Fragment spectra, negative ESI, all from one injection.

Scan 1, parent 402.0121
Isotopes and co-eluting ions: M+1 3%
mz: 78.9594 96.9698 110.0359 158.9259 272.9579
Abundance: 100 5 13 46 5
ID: C9H15N3O11P2, seen as [M-H]-. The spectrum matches Cytidine 5'-diphosphate, N=c1ccn(C2OC(COP(=O)(O)OP(=O)(O)O)C(O)C2O)c(O)n1 (MSI level 2). Retention 16.0 min. Energy setting: 40.
Fragment ions: 78.9594 = O3P- metaphosphate; 96.9698 = H2O4P- dihydrogen phosphate; 110.0359 = C4H4N3O- (*n1ccc(=N)nc1O); 272.9579 = C5H7O9P2-

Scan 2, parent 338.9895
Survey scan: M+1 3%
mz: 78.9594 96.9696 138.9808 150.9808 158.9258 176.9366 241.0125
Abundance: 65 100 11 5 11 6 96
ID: The ion is C6H13O12P2-. Confidence 1.00. Retention 15.9 min. Energy setting: 40.
Fragment ions: 78.9594 = O3P-; 96.9696 = H2O4P-; 138.9808 = C2H4O5P-; 150.9808 = C3H4O5P-; 241.0125 = C6H10O8P- loss of H3PO4

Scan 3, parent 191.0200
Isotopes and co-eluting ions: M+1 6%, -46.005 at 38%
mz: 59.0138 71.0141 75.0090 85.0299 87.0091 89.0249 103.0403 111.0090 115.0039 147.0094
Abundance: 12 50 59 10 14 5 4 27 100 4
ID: The ion is C6H7O7-. Confidence 1.00. Retention 13.1 min. Energy setting: 40.
Fragment ions: 59.0138 = C2H3O2-; 71.0141 = C3H3O2-; 75.0090 = C2H3O3-; 85.0299 = C4H5O2-; 87.0091 = C3H3O3-; 89.0249 = C3H5O3-; 103.0403 = C4H7O3- loss of C2O4; 111.0090 = C5H3O3- loss of CH4O4; 115.0039 = C4H3O4- loss of C2H4O3

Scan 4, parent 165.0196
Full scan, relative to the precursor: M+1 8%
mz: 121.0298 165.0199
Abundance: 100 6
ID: Ion C8H5O4-, likely [M-H]- of C8H6O4; structure open. Confidence 0.91. Retention 12.9 min. Energy setting: 40.
Fragment ions: 121.0298 = C7H5O2- loss of CO2; 165.0199 = C8H5O4- precursor
Chance of each structure for C8H6O4 [M-H]-: Terephthalic acid, O=C(O)c1ccc(C(=O)O)cc1 (0.30); other (0.70)

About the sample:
Sample origin: Mus musculus
Instrument: Thermo Q Exactive Plus Orbitrap
Preparation in this study: BMDMs extracted with cold 80:20 methanol/water; HILIC XBridge Amide column, pH 9 ammonium acetate/hydroxide and acetonitrile gradient; Q Exactive, positive/negative polarity switching, data-dependent MS2.
Genotype: wild type
Material: bone marrow-derived macrophages
Time: 16 hours
Dose: 20 ng/mL
Treatment: IL-4
Project: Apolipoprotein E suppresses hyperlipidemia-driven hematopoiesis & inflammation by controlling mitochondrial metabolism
